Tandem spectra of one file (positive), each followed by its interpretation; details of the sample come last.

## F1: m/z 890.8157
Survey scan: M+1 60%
109.102; 31 | 121.099; 37 | 253.250; 57 | 263.237; 30 | 265.253; 48 <C18H33O+> | 575.504; 51 <C37H67O4+> | 577.520; 74 <C37H69O4+> | 589.516; 531 <C38H69O4+> | 590.524; 272 <C38H70O4+•> | 591.530; 999 | 592.534; 376 | 593.526; 144 | 593.550; 341 <C38H73O4+> | 594.525; 31 | 594.552; 134 | 603.533; 872 <C39H71O4+> | 604.536; 377 | 605.541; 200 <C38H71NO4+•> | 617.538; 41 | 617.566; 52 | 618.528; 57 | 618.559; 33 | 890.814; 375 <precursor>
Annotation?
[M+NH4]+ of TG 53:2, C56H104O6 (rule-based lipid annotation). Elutes at 9.5 min. Collision energy 20.

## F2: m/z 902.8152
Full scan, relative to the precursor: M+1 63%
109.102; 40 <C8H13+> | 135.122; 34 | 149.130; 31 | 161.128; 32 | 189.151; 86 | 243.212; 50 | 261.217; 239 | 261.230; 67 | 262.225; 50 | 317.241; 52 | 573.484; 263 | 574.492; 127 | 575.497; 56 | 601.517; 999 <C39H69O4+> | 602.524; 536 <C39H70O4+•> | 603.533; 450 <C39H71O4+> | 604.539; 137 | 605.524; 125 | 605.563; 59 | 605.842; 44 | 606.550; 60 | 607.564; 628 <C39H75O4+> | 608.570; 324 | 609.572; 44 | 629.548; 311 <C41H73O4+> | 630.552; 133 | 885.796; 50 | 886.777; 71 | 902.818; 342 <precursor>
What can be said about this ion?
[M+NH4]+ of TG 54:3, C57H104O6 (rule-based lipid annotation). Elutes at 9.5 min. Collision energy 20.

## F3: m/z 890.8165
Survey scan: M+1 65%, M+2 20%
109.104; 50 | 265.249; 41 | 577.514; 62 | 589.517; 270 <C38H69O4+> | 590.523; 135 | 591.534; 999 <C38H71O4+> | 592.533; 420 <C37H70NO4+> | 593.541; 212 | 594.548; 67 <C37H72NO4+> | 603.532; 729 <C39H71O4+> | 604.534; 286 | 605.527; 79 | 605.558; 82 | 606.559; 32 | 617.549; 77 <C40H73O4+> | 890.813; 216 <precursor>
What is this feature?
Composition C56H108NO6+; not identified further. Class: Glycerolipids. Elutes at 9.5 min. Collision energy 20.

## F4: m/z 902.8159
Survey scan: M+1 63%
109.100; 45 | 121.101; 34 | 123.117; 30 | 261.220; 137 <C18H29O+> | 262.226; 43 | 317.244; 50 | 341.304; 40 <C21H41O3+> | 573.486; 190 <C37H65O4+> | 574.494; 68 | 601.516; 999 <C39H69O4+> | 602.520; 473 | 603.531; 396 <C39H71O4+> | 604.536; 147 | 605.549; 314 <C39H73O4+> | 606.553; 116 | 607.563; 409 <C39H75O4+> | 608.565; 169 | 609.575; 50 | 629.549; 177 <C41H73O4+> | 630.549; 77 <C40H72NO4+> | 885.788; 62 <C57H105O6+ (NH3 lost)> | 886.810; 48 | 902.814; 370 <precursor>
What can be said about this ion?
[M+NH4]+ of TG 54:3, C57H104O6 (rule-based lipid annotation). Elutes at 9.4 min. Collision energy 20.

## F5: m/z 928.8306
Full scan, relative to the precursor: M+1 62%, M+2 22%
109.101; 36 | 123.117; 34 | 245.227; 30 | 261.220; 61 <C18H29O+> | 263.237; 92 <C18H31O+> | 369.335; 30 | 599.503; 777 <C39H67O4+> | 600.506; 355 | 601.510; 77 | 629.549; 161 <C41H73O4+> | 630.547; 64 <C40H72NO4+> | 630.568; 33 | 631.564; 999 <C41H75O4+> | 632.569; 460 | 633.578; 316 <C41H77O4+> | 634.585; 98 | 911.804; 162 <C59H107O6+ (NH3 lost)> | 912.812; 105 <C59H108O6+•> | 913.814; 39 | 928.831; 407 <precursor>
Annotation?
Lipid: TG 56:4 (C59H106O6, [M+NH4]+). Elutes at 9.5 min. Collision energy 20.

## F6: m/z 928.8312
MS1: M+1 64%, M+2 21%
109.101; 34 | 123.117; 32 | 261.221; 31 | 263.236; 79 <C18H31O+> | 337.273; 32 | 599.503; 642 <C39H67O4+> | 600.505; 282 | 601.515; 102 | 629.552; 82 <C41H73O4+> | 630.554; 30 | 631.565; 999 <C41H75O4+> | 632.568; 451 | 633.575; 163 | 634.578; 39 | 911.806; 147 <C59H107O6+ (NH3 lost)> | 912.807; 101 <C58H106NO6+ (CH4 lost)> | 913.808; 31 | 928.832; 343 <precursor>
What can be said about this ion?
[M+NH4]+ of TG 56:4, C59H106O6 (rule-based lipid annotation). Elutes at 9.4 min. Collision energy 20.

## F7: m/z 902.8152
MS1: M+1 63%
109.100; 41 <C8H13+> | 261.220; 253 <C18H29O+> | 262.222; 55 | 317.251; 37 | 573.486; 274 <C37H65O4+> | 574.476; 66 | 574.502; 69 <C33H68NO6+> | 601.516; 999 <C39H69O4+> | 602.522; 495 | 603.522; 262 | 603.546; 129 | 604.529; 128 | 604.555; 61 <C35H74NO6+> | 605.548; 190 <C39H73O4+> | 606.545; 73 <C38H72NO4+> | 607.563; 539 <C39H75O4+> | 608.564; 240 | 609.581; 39 | 611.950; 35 | 629.542; 259 | 630.523; 51 | 630.553; 59 | 630.572; 34 | 631.555; 75 | 885.785; 74 <C57H105O6+ (NH3 lost)> | 886.782; 32 | 902.822; 439 <precursor>
What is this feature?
Composition C57H108NO6+; not identified further. Class: Glycerolipids. Elutes at 9.5 min. Collision energy 20.

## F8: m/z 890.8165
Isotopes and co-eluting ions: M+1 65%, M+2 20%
265.251; 40 | 577.516; 99 <C37H69O4+> | 589.522; 158 <C38H69O4+> | 590.529; 50 | 591.534; 999 <C38H71O4+> | 592.534; 443 | 593.547; 178 <C38H73O4+> | 603.532; 508 <C39H71O4+> | 604.537; 207 | 605.525; 49 | 605.550; 108 <C39H73O4+> | 617.545; 51 | 617.566; 58 | 618.549; 51 <C39H72NO4+> | 890.810; 214 <precursor>
Identity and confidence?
[M+NH4]+ of TG 53:2, C56H104O6 (rule-based lipid annotation). Elutes at 9.5 min. Collision energy 20.

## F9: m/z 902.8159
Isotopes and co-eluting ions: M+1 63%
109.100; 51 | 121.100; 36 | 243.210; 35 | 261.219; 221 | 262.226; 42 | 267.263; 30 | 317.246; 46 <C21H33O2+> | 573.486; 285 <C37H65O4+> | 574.484; 84 <C36H64NO4+> | 574.506; 33 | 601.517; 999 <C39H69O4+> | 602.519; 476 | 603.532; 377 <C39H71O4+> | 604.534; 134 | 605.547; 204 <C39H73O4+> | 606.555; 92 | 607.564; 524 <C39H75O4+> | 608.563; 271 <C38H74NO4+> | 609.573; 44 | 629.549; 252 <C41H73O4+> | 630.554; 92 | 885.795; 58 <C57H105O6+ (NH3 lost)> | 886.778; 43 | 902.812; 436 <precursor>
Annotation?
Composition C57H108NO6+; not identified further. Class: Glycerolipids. Elutes at 9.5 min. Collision energy 20.

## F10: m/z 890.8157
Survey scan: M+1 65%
123.116; 47 | 135.117; 35 | 137.131; 37 | 245.219; 64 | 253.256; 59 | 263.235; 95 <C18H31O+> | 319.266; 41 | 575.504; 103 <C37H67O4+> | 576.496; 33 | 577.508; 41 | 589.459; 63 | 589.517; 893 <C38H69O4+> | 590.524; 457 <C38H70O4+•> | 591.531; 541 | 592.531; 162 <C37H70NO4+> | 592.552; 71 | 593.545; 550 | 593.565; 224 | 594.550; 287 | 595.552; 49 | 603.533; 999 <C39H71O4+> | 604.536; 450 | 605.542; 135 | 617.542; 152 | 618.540; 45 | 890.812; 459 <precursor>
What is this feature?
Level 3: TG 53:2 | C56H104O6 | [M+NH4]+. Elutes at 9.5 min. Collision energy 20.

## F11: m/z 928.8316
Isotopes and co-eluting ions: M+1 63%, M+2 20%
109.101; 44 <C8H13+> | 123.116; 32 | 245.224; 32 | 261.219; 52 | 263.236; 77 <C18H31O+> | 369.333; 45 | 599.502; 726 <C39H67O4+> | 600.504; 327 | 601.509; 78 | 629.548; 125 <C41H73O4+> | 630.553; 55 | 631.565; 999 <C41H75O4+> | 632.567; 507 | 633.575; 230 | 634.578; 86 | 911.803; 195 <C59H107O6+ (NH3 lost)> | 912.805; 137 <C58H106NO6+ (CH4 lost)> | 913.810; 41 | 928.829; 428 <precursor>
What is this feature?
Lipid: TG 56:4 (C59H106O6, [M+NH4]+). Elutes at 9.5 min. Collision energy 20.

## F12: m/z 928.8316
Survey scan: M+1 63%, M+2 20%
109.101; 31 | 123.116; 32 | 245.226; 33 | 261.221; 48 <C18H29O+> | 263.236; 89 <C18H31O+> | 369.335; 36 | 599.502; 731 <C39H67O4+> | 600.507; 320 | 601.509; 80 | 629.550; 84 <C41H73O4+> | 630.551; 39 | 631.565; 999 <C41H75O4+> | 632.568; 496 | 633.575; 221 | 634.585; 58 | 911.806; 155 <C59H107O6+ (NH3 lost)> | 912.808; 119 | 913.811; 36 | 928.833; 390 <precursor>
Identity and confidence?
[M+NH4]+ of TG 56:4, C59H106O6 (rule-based lipid annotation). Elutes at 9.5 min. Collision energy 20.

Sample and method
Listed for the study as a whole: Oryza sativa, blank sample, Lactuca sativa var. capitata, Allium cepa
Instrument: Waters Xevo G2 Q-Tof
Sample: organism: Glycine max; tissue: seed
Title: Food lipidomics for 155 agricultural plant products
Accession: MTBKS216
